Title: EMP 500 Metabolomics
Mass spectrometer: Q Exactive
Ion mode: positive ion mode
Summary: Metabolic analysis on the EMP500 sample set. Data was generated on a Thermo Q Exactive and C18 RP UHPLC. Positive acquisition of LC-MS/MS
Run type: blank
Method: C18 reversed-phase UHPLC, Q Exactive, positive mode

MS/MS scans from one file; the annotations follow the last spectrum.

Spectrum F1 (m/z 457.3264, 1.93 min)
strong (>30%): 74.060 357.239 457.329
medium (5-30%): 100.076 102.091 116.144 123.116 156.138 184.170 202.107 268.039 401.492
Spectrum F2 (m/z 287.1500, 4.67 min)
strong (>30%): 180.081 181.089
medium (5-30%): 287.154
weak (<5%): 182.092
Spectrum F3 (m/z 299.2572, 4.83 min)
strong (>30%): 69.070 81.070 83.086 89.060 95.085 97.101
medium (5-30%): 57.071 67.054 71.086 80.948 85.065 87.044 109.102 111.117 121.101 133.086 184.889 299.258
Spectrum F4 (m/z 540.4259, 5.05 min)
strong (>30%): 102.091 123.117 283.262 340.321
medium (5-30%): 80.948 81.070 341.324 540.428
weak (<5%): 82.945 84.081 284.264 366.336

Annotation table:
F1 (457.3264): Likely formula C24H44N2O6 ([M+H]+, ion C24H45N2O6+). Likely class: Piperidines.
Candidates for C24H44N2O6 [M+H]+, with the chance of each: CC1(C)CC(O)CC(C)(C)N1OC(=O)CCCCC(=O)ON1C(C)(C)CC(O)CC1(C)C 0.11; CCON1C(C)(C)CC(OC(=O)CCC(=O)OC2CC(C)(C)N(O)C(C)(C)C2)CC1(C)C 0.08; CC1(C)CC(OC(=O)CCC(=O)OCCN2C(C)(C)CC(O)CC2(C)C)CC(C)(C)N1O (in silico) 0.06; CCC(CC(=O)OC1CC(C)(C)N(O)C(C)(C)C1)C(=O)OC1CC(C)(C)N(O)C(C)(C)C1 0.06; other 0.69
Fragment ions: 74.060 C3H8NO+; 100.076 C5H10NO+; 102.091 C5H12NO+; 116.144 C7H18N+; 123.116 C9H15+; 156.138 C9H18NO+; 184.170 C11H22NO+; 202.107 C9H16NO4+; 357.239 C18H33N2O5+; 457.329 C24H45N2O6+ precursor
F2 (287.1500): Level 4: C15H18N4O2 | [M+H]+.
Fragment ions: 180.081 C13H10N+; 181.089 C13H11N+•; 287.154 C15H19N4O2+ precursor
F3 (299.2572): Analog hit: FOH 18:2 | [M+H]+ | delta +31.9898 | +O2. Ion C18H35O3+, neutral C18H34O3. Most simply two more oxygens, position undetermined. The formula is firmer than the structure.
Fragment ions: 57.071 C4H9+; 67.054 C5H7+; 69.070 C5H9+; 71.086 C5H11+; 81.070 C6H9+; 83.086 C6H11+; 87.044 C4H7O2+; 95.085 C7H11+; 97.101 C7H13+; 109.102 C8H13+; 111.117 C8H15+; 299.258 C18H35O3+ precursor
F4 (540.4259): Likely formula C31H57NO6 ([M+H]+, ion C31H58NO6+). Likely class: Fatty Acyls.
Candidates for C31H57NO6 [M+H]+, with the chance of each: CCCCCCCCCCCCCCCC(=O)OCCN1C(C)(C)CC(OC(=O)CCC(=O)O)CC1(C)C (in silico) 0.23; other 0.77
Fragment ions: 81.070 C6H9+; 84.081 C5H10N+; 102.091 C5H12NO+; 123.117 C9H15+; 340.321 C21H42NO2+; 366.336 C23H44NO2+; 540.428 C31H58NO6+ precursor
